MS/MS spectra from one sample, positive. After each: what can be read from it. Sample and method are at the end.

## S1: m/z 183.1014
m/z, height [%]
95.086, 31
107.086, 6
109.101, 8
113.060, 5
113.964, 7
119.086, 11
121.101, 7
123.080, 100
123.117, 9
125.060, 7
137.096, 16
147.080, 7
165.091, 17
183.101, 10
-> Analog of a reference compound (COc1ccc(OC)c(CCN)c1); mass difference +0.9840, +O -HN. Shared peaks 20, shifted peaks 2. Ion C10H15O3+, neutral C10H14O3. The formula is firmer than the structure. RT = 507 s.
Annotated peaks: 183.101 C10H15O3+ (precursor) | 165.091 C10H13O2+ (H2O lost) | 147.080 C10H11O+ (2 H2O lost) | 119.086 C9H11+ (CH2O2 + H2O lost) | 113.060 C6H9O2+ (C4H6O lost) | 109.101 C8H13+ (C2H2O3 lost) | 107.086 C8H11+ (C2H4O3 lost) | 95.086 C7H11+ (C3H4O3 lost)

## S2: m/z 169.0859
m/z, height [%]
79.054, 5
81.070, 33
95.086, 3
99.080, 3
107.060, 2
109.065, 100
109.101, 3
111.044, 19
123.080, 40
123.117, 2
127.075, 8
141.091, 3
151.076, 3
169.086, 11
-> Ion formula C9H13O3+; adduct and structure open. RT = 508 s.
Annotated peaks: 111.044 C6H7O2+ (C3H6O lost) | 109.065 C7H9O+ (C2H4O2 lost) | 81.070 C6H9+ (C3H4O3 lost) | 79.054 C6H7+ (C3H6O3 lost)

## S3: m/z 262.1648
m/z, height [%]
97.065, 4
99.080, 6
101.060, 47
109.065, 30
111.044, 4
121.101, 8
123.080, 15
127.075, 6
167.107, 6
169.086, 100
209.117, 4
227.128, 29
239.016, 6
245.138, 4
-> Ion C12H24NO5+, likely [M+NH4]+ of C12H20O5; structure open. RT = 508 s.
Annotated peaks: 245.138 C12H21O5+ (NH3 lost) | 227.128 C12H19O4+ (H2O + NH3 lost) | 209.117 C12H17O3+ (2 H2O + NH3 lost) | 167.107 C10H15O2+ (C2H9NO3 lost) | 111.044 C6H7O2+ (C6H17NO3 lost) | 109.065 C7H9O+ (C5H15NO4 lost) | 101.060 C5H9O2+ (C7H15NO3 lost) | 99.080 C6H11O+ (C6H13NO4 lost) | 97.065 C6H9O+ (C6H15NO4 lost)

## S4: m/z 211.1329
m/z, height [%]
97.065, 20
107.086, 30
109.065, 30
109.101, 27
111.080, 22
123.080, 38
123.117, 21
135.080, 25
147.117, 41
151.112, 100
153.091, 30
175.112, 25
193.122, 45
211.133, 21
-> Ion formula C12H19O3+; adduct and structure open. RT = 509 s.
Annotated peaks: 211.133 C12H19O3+ (precursor) | 193.122 C12H17O2+ (H2O lost) | 175.112 C12H15O+ (2 H2O lost) | 151.112 C10H15O+ (C2H4O2 lost) | 147.117 C11H15+ (CH2O2 + H2O lost) | 135.080 C9H11O+ (C3H8O2 lost) | 111.080 C7H11O+ (C5H8O2 lost) | 109.101 C8H13+ (C4H6O3 lost) | 109.065 C7H9O+ (C5H10O2 lost) | 107.086 C8H11+ (C4H8O3 lost) | 97.065 C6H9O+ (C6H10O2 lost)

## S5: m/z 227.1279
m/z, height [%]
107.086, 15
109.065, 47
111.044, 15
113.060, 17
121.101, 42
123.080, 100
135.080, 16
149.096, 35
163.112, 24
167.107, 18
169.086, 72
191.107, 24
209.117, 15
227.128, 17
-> Ion formula C12H19O4+; adduct and structure open. RT = 510 s.
Annotated peaks: 227.128 C12H19O4+ (precursor) | 209.117 C12H17O3+ (H2O lost) | 191.107 C12H15O2+ (2 H2O lost) | 167.107 C10H15O2+ (C2H4O2 lost) | 163.112 C11H15O+ (CH2O2 + H2O lost) | 149.096 C10H13O+ (C2H6O3 lost) | 135.080 C9H11O+ (C3H8O3 lost) | 113.060 C6H9O2+ (C6H10O2 lost) | 111.044 C6H7O2+ (C6H12O2 lost) | 109.065 C7H9O+ (C5H10O3 lost) | 107.086 C8H11+ (C4H8O4 lost)

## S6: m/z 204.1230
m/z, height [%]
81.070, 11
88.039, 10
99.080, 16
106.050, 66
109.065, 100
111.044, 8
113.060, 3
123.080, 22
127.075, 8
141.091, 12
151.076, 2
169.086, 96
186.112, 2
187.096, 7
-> Ion formula C9H18NO4+; adduct and structure open. RT = 512 s.
Annotated peaks: 187.096 C9H15O4+ (NH3 lost) | 111.044 C6H7O2+ (C3H11NO2 lost) | 109.065 C7H9O+ (C2H9NO3 lost) | 99.080 C6H11O+ (C3H7NO3 lost) | 81.070 C6H9+ (C3H9NO4 lost)

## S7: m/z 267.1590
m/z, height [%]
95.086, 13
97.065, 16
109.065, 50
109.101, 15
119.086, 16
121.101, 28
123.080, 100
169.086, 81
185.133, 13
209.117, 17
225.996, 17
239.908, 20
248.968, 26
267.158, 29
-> Ion formula C15H23O4+; adduct and structure open. RT = 512 s.
Annotated peaks: 267.158 C15H23O4+ (precursor) | 209.117 C12H17O3+ (C3H6O lost) | 185.133 C14H17+ (CH6O4 lost) | 119.086 C9H11+ (C6H12O4 lost) | 109.101 C8H13+ (C7H10O4 lost) | 109.065 C7H9O+ (C8H14O3 lost) | 97.065 C6H9O+ (C9H14O3 lost) | 95.086 C7H11+ (C8H12O4 lost)

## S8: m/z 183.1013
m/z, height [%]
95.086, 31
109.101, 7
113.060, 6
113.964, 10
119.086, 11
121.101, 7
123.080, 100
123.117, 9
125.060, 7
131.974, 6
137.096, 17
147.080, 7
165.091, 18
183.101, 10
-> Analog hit: a known compound | COc1ccc(OC)c(CCN)c1 | [M+H]+ | delta +0.9840 | +O -HN. (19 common, 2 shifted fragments) Ion C10H15O3+, neutral C10H14O3. The formula is firmer than the structure. RT = 513 s.
Annotated peaks: 183.101 C10H15O3+ (precursor) | 165.091 C10H13O2+ (H2O lost) | 147.080 C10H11O+ (2 H2O lost) | 119.086 C9H11+ (CH2O2 + H2O lost) | 113.060 C6H9O2+ (C4H6O lost) | 109.101 C8H13+ (C2H2O3 lost) | 95.086 C7H11+ (C3H4O3 lost)

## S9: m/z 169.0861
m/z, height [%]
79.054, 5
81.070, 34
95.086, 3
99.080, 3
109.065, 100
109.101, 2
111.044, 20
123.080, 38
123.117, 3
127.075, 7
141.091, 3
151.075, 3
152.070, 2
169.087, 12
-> Ion formula C9H13O3+; adduct and structure open. RT = 514 s.
Annotated peaks: 111.044 C6H7O2+ (C3H6O lost) | 109.065 C7H9O+ (C2H4O2 lost) | 81.070 C6H9+ (C3H4O3 lost) | 79.054 C6H7+ (C3H6O3 lost)

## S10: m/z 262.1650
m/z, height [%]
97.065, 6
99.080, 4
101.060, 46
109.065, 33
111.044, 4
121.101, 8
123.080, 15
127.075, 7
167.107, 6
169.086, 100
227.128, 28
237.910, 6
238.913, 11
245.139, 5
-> Ion C12H24NO5+, likely [M+NH4]+ of C12H20O5; structure open. RT = 514 s.
Annotated peaks: 245.139 C12H21O5+ (NH3 lost) | 227.128 C12H19O4+ (H2O + NH3 lost) | 167.107 C10H15O2+ (C2H9NO3 lost) | 111.044 C6H7O2+ (C6H17NO3 lost) | 109.065 C7H9O+ (C5H15NO4 lost) | 101.060 C5H9O2+ (C7H15NO3 lost) | 99.080 C6H11O+ (C6H13NO4 lost) | 97.065 C6H9O+ (C6H15NO4 lost)

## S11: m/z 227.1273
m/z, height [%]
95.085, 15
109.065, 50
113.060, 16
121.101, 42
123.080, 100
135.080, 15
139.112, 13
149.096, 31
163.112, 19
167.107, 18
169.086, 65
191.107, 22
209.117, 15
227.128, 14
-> Ion formula C12H19O4+; adduct and structure open. RT = 515 s.
Annotated peaks: 227.128 C12H19O4+ (precursor) | 209.117 C12H17O3+ (H2O lost) | 191.107 C12H15O2+ (2 H2O lost) | 167.107 C10H15O2+ (C2H4O2 lost) | 163.112 C11H15O+ (CH2O2 + H2O lost) | 149.096 C10H13O+ (C2H6O3 lost) | 139.112 C9H15O+ (C3H4O3 lost) | 135.080 C9H11O+ (C3H8O3 lost) | 113.060 C6H9O2+ (C6H10O2 lost) | 109.065 C7H9O+ (C5H10O3 lost) | 95.085 C7H11+ (C5H8O4 lost)

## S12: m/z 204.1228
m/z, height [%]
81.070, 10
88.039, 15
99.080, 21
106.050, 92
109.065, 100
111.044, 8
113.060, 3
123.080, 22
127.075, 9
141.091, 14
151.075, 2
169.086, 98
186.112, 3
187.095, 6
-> Ion formula C9H18NO4+; adduct and structure open. RT = 517 s.
Annotated peaks: 111.044 C6H7O2+ (C3H11NO2 lost) | 109.065 C7H9O+ (C2H9NO3 lost) | 99.080 C6H11O+ (C3H7NO3 lost) | 81.070 C6H9+ (C3H9NO4 lost)

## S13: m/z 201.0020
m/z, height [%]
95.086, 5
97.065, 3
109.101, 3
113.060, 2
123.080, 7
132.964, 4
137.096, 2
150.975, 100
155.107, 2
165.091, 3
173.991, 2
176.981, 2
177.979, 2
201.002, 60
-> No annotation. RT = 517 s

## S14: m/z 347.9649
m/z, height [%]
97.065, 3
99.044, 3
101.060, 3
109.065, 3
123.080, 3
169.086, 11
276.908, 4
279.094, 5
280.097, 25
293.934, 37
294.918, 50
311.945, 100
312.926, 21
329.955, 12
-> No confident match or formula. RT = 519 s

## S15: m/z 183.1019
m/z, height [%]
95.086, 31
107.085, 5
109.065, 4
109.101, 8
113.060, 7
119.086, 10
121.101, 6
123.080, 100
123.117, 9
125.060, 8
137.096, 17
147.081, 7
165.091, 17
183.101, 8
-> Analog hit: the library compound | COc1ccc(OC)c(CCN)c1 | [M+H]+ | delta +0.9840 | +O -HN. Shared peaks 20, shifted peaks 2. That gives C10H14O3 ([M+H]+). The link is tentative. RT = 519 s.
Annotated peaks: 183.101 C10H15O3+ (precursor) | 165.091 C10H13O2+ (H2O lost) | 147.081 C10H11O+ (2 H2O lost) | 119.086 C9H11+ (CH2O2 + H2O lost) | 113.060 C6H9O2+ (C4H6O lost) | 109.101 C8H13+ (C2H2O3 lost) | 109.065 C7H9O+ (C3H6O2 lost) | 107.085 C8H11+ (C2H4O3 lost) | 95.086 C7H11+ (C3H4O3 lost)

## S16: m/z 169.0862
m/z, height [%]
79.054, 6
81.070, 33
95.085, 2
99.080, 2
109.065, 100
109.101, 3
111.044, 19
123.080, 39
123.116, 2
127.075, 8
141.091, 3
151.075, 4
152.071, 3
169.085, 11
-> Ion formula C9H13O3+; adduct and structure open. RT = 520 s.
Annotated peaks: 111.044 C6H7O2+ (C3H6O lost) | 109.065 C7H9O+ (C2H4O2 lost) | 81.070 C6H9+ (C3H4O3 lost) | 79.054 C6H7+ (C3H6O3 lost)

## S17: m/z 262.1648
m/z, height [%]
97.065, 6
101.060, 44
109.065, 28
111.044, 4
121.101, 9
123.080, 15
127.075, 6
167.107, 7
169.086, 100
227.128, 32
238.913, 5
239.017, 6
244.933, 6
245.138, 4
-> Ion C12H24NO5+, likely [M+NH4]+ of C12H20O5; structure open. RT = 520 s.
Annotated peaks: 245.138 C12H21O5+ (NH3 lost) | 227.128 C12H19O4+ (H2O + NH3 lost) | 167.107 C10H15O2+ (C2H9NO3 lost) | 111.044 C6H7O2+ (C6H17NO3 lost) | 109.065 C7H9O+ (C5H15NO4 lost) | 101.060 C5H9O2+ (C7H15NO3 lost) | 97.065 C6H9O+ (C6H15NO4 lost)

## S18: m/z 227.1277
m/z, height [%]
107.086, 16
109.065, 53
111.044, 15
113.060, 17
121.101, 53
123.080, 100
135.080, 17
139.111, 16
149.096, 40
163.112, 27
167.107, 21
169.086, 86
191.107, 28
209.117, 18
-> Ion formula C12H19O4+; adduct and structure open. RT = 520 s.
Annotated peaks: 209.117 C12H17O3+ (H2O lost) | 191.107 C12H15O2+ (2 H2O lost) | 167.107 C10H15O2+ (C2H4O2 lost) | 163.112 C11H15O+ (CH2O2 + H2O lost) | 149.096 C10H13O+ (C2H6O3 lost) | 139.111 C9H15O+ (C3H4O3 lost) | 135.080 C9H11O+ (C3H8O3 lost) | 113.060 C6H9O2+ (C6H10O2 lost) | 111.044 C6H7O2+ (C6H12O2 lost) | 109.065 C7H9O+ (C5H10O3 lost) | 107.086 C8H11+ (C4H8O4 lost)

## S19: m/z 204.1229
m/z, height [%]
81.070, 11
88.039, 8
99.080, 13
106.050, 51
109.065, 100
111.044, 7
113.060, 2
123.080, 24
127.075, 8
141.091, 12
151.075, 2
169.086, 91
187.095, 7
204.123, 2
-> Ion formula C9H18NO4+; adduct and structure open. RT = 523 s.
Annotated peaks: 204.123 C9H18NO4+ (precursor) | 187.095 C9H15O4+ (NH3 lost) | 111.044 C6H7O2+ (C3H11NO2 lost) | 109.065 C7H9O+ (C2H9NO3 lost) | 99.080 C6H11O+ (C3H7NO3 lost) | 81.070 C6H9+ (C3H9NO4 lost)

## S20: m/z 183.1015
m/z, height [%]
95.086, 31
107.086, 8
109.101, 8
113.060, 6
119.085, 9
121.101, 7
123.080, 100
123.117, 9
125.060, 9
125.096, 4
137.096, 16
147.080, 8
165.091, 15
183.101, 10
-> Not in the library, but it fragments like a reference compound (COc1ccc(OC)c(CCN)c1) offset by +0.9840 = +O -HN. 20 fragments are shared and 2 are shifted. Likely C10H14O3, observed as [M+H]+. The link is tentative. RT = 524 s.
Annotated peaks: 183.101 C10H15O3+ (precursor) | 165.091 C10H13O2+ (H2O lost) | 147.080 C10H11O+ (2 H2O lost) | 119.085 C9H11+ (CH2O2 + H2O lost) | 113.060 C6H9O2+ (C4H6O lost) | 109.101 C8H13+ (C2H2O3 lost) | 107.086 C8H11+ (C2H4O3 lost) | 95.086 C7H11+ (C3H4O3 lost)

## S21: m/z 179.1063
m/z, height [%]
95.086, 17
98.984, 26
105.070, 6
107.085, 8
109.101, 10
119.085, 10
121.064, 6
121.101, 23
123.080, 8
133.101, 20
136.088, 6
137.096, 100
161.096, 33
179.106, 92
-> Ion C11H15O2+, likely [M+H]+ of C11H14O2; structure open. RT = 524 s.
Annotated peaks: 179.106 C11H15O2+ (precursor) | 161.096 C11H13O+ (H2O lost) | 133.101 C10H13+ (CH2O2 lost) | 121.064 C8H9O+ (C3H6O lost) | 119.085 C9H11+ (C2H4O2 lost) | 109.101 C8H13+ (C3H2O2 lost) | 107.085 C8H11+ (C3H4O2 lost) | 105.070 C8H9+ (C3H6O2 lost) | 95.086 C7H11+ (C4H4O2 lost)
Possible structures for C11H14O2 [M+H]+ (probability): 16% 3-acetyl-2,4,4-trimethylcyclohexa-2,5-dien-1-one, CC(=O)C1=C(C)C(=O)C=CC1(C)C | 10% 2,6-dimethyl-6-(2-oxopropyl)cyclohexa-2,4-dien-1-one, CC(=O)CC1(C)C=CC=C(C)C1=O | 7% 5-acetyl-4,6,6-trimethylcyclohexa-2,4-dien-1-one, CC(=O)C1=C(C)C=CC(=O)C1(C)C | 67% not listed

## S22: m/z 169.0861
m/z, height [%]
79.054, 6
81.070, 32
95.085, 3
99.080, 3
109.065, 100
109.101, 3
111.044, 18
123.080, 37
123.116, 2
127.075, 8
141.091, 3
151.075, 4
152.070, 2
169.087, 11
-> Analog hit: Vanylglycol | COc1cc(C(O)CO)ccc1O | [M+H-H2O]+ | delta +2.0157 | +H2. (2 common, 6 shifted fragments) Ion formula C9H13O3+. Treat the relationship as a lead only. Co-elutes with S19, which gives this ion as a fragment: possibly formed in the source. RT = 525 s.
Annotated peaks: 151.075 C9H11O2+ (H2O lost) | 111.044 C6H7O2+ (C3H6O lost) | 109.065 C7H9O+ (C2H4O2 lost) | 81.070 C6H9+ (C3H4O3 lost) | 79.054 C6H7+ (C3H6O3 lost)

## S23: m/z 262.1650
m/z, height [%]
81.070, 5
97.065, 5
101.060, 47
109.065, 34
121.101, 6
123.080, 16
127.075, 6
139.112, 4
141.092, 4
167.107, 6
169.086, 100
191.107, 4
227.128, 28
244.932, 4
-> Ion C12H24NO5+, likely [M+NH4]+ of C12H20O5; structure open. RT = 525 s.
Annotated peaks: 227.128 C12H19O4+ (H2O + NH3 lost) | 191.107 C12H15O2+ (H9NO3 lost) | 167.107 C10H15O2+ (C2H9NO3 lost) | 109.065 C7H9O+ (C5H15NO4 lost) | 101.060 C5H9O2+ (C7H15NO3 lost) | 97.065 C6H9O+ (C6H15NO4 lost) | 81.070 C6H9+ (C6H15NO5 lost)

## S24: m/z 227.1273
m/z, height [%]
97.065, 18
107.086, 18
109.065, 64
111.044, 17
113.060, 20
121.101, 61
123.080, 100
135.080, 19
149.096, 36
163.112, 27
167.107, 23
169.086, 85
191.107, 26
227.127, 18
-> Ion formula C12H19O4+; adduct and structure open. RT = 526 s.
Annotated peaks: 227.127 C12H19O4+ (precursor) | 191.107 C12H15O2+ (2 H2O lost) | 167.107 C10H15O2+ (C2H4O2 lost) | 163.112 C11H15O+ (CH2O2 + H2O lost) | 149.096 C10H13O+ (C2H6O3 lost) | 135.080 C9H11O+ (C3H8O3 lost) | 113.060 C6H9O2+ (C6H10O2 lost) | 111.044 C6H7O2+ (C6H12O2 lost) | 109.065 C7H9O+ (C5H10O3 lost) | 107.086 C8H11+ (C4H8O4 lost) | 97.065 C6H9O+ (C6H10O3 lost)

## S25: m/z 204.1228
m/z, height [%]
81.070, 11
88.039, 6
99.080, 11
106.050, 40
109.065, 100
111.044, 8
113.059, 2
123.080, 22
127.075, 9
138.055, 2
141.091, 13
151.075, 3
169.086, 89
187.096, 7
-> Ion formula C9H18NO4+; adduct and structure open. Class: Lactones. RT = 528 s.
Annotated peaks: 187.096 C9H15O4+ (NH3 lost) | 111.044 C6H7O2+ (C3H11NO2 lost) | 109.065 C7H9O+ (C2H9NO3 lost) | 99.080 C6H11O+ (C3H7NO3 lost) | 81.070 C6H9+ (C3H9NO4 lost)

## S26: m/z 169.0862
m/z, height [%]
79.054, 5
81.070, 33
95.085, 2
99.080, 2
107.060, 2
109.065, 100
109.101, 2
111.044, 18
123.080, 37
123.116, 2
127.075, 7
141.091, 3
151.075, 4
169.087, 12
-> Ion formula C9H13O3+; adduct and structure open. RT = 530 s.
Annotated peaks: 151.075 C9H11O2+ (H2O lost) | 111.044 C6H7O2+ (C3H6O lost) | 109.065 C7H9O+ (C2H4O2 lost) | 81.070 C6H9+ (C3H4O3 lost) | 79.054 C6H7+ (C3H6O3 lost)

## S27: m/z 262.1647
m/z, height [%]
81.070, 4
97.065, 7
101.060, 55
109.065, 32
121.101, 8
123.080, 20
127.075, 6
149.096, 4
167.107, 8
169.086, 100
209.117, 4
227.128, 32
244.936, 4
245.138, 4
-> Ion C12H24NO5+, likely [M+NH4]+ of C12H20O5; structure open. RT = 531 s.
Annotated peaks: 245.138 C12H21O5+ (NH3 lost) | 227.128 C12H19O4+ (H2O + NH3 lost) | 167.107 C10H15O2+ (C2H9NO3 lost) | 149.096 C10H13O+ (C2H11NO4 lost) | 109.065 C7H9O+ (C5H15NO4 lost) | 101.060 C5H9O2+ (C7H15NO3 lost) | 97.065 C6H9O+ (C6H15NO4 lost)

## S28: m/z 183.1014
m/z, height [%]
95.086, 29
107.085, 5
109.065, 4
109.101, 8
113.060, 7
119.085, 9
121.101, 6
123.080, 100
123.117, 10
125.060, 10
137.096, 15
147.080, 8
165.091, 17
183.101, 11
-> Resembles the [M+H]+ spectrum of a known compound (COc1ccc(OC)c(CCN)c1, m/z 182.1176); the precursor differs by +O -HN. (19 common, 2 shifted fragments) Formula C10H14O3, [M+H]+. The scaffold is a hypothesis. RT = 531 s.
Annotated peaks: 183.101 C10H15O3+ (precursor) | 165.091 C10H13O2+ (H2O lost) | 147.080 C10H11O+ (2 H2O lost) | 119.085 C9H11+ (CH2O2 + H2O lost) | 113.060 C6H9O2+ (C4H6O lost) | 109.101 C8H13+ (C2H2O3 lost) | 109.065 C7H9O+ (C3H6O2 lost) | 107.085 C8H11+ (C2H4O3 lost) | 95.086 C7H11+ (C3H4O3 lost)

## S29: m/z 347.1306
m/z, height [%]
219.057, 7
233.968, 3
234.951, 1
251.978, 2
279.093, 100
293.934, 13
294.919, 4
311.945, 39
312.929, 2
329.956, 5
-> No confident match or formula. RT = 532 s

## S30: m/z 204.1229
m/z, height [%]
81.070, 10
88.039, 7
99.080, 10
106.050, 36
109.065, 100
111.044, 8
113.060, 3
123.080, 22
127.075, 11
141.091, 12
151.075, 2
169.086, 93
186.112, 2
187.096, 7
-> Ion formula C9H18NO4+; adduct and structure open. Class: Lactones. RT = 533 s.
Annotated peaks: 187.096 C9H15O4+ (NH3 lost) | 111.044 C6H7O2+ (C3H11NO2 lost) | 109.065 C7H9O+ (C2H9NO3 lost) | 99.080 C6H11O+ (C3H7NO3 lost) | 81.070 C6H9+ (C3H9NO4 lost)

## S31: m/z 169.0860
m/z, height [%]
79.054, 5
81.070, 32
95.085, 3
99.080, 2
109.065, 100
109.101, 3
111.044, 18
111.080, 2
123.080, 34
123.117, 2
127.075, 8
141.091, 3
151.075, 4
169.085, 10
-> Ion formula C9H13O3+; adduct and structure open. RT = 536 s.
Annotated peaks: 111.044 C6H7O2+ (C3H6O lost) | 109.065 C7H9O+ (C2H4O2 lost) | 81.070 C6H9+ (C3H4O3 lost) | 79.054 C6H7+ (C3H6O3 lost)

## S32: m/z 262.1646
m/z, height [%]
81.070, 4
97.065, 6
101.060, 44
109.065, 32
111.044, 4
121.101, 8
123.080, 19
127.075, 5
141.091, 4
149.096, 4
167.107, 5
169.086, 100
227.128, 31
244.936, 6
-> Ion C12H24NO5+, likely [M+NH4]+ of C12H20O5; structure open. RT = 536 s.
Annotated peaks: 227.128 C12H19O4+ (H2O + NH3 lost) | 167.107 C10H15O2+ (C2H9NO3 lost) | 111.044 C6H7O2+ (C6H17NO3 lost) | 109.065 C7H9O+ (C5H15NO4 lost) | 101.060 C5H9O2+ (C7H15NO3 lost) | 97.065 C6H9O+ (C6H15NO4 lost) | 81.070 C6H9+ (C6H15NO5 lost)

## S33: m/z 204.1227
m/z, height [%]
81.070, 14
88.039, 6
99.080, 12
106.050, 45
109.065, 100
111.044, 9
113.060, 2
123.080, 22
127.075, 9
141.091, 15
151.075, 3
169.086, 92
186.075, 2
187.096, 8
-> Ion formula C9H18NO4+; adduct and structure open. RT = 539 s.
Annotated peaks: 187.096 C9H15O4+ (NH3 lost) | 111.044 C6H7O2+ (C3H11NO2 lost) | 109.065 C7H9O+ (C2H9NO3 lost) | 99.080 C6H11O+ (C3H7NO3 lost) | 81.070 C6H9+ (C3H9NO4 lost)

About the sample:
Instrument: Q Exactive
Run type: blank
Method: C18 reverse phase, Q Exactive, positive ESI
Project: Lab ETNP 2017 and 2018
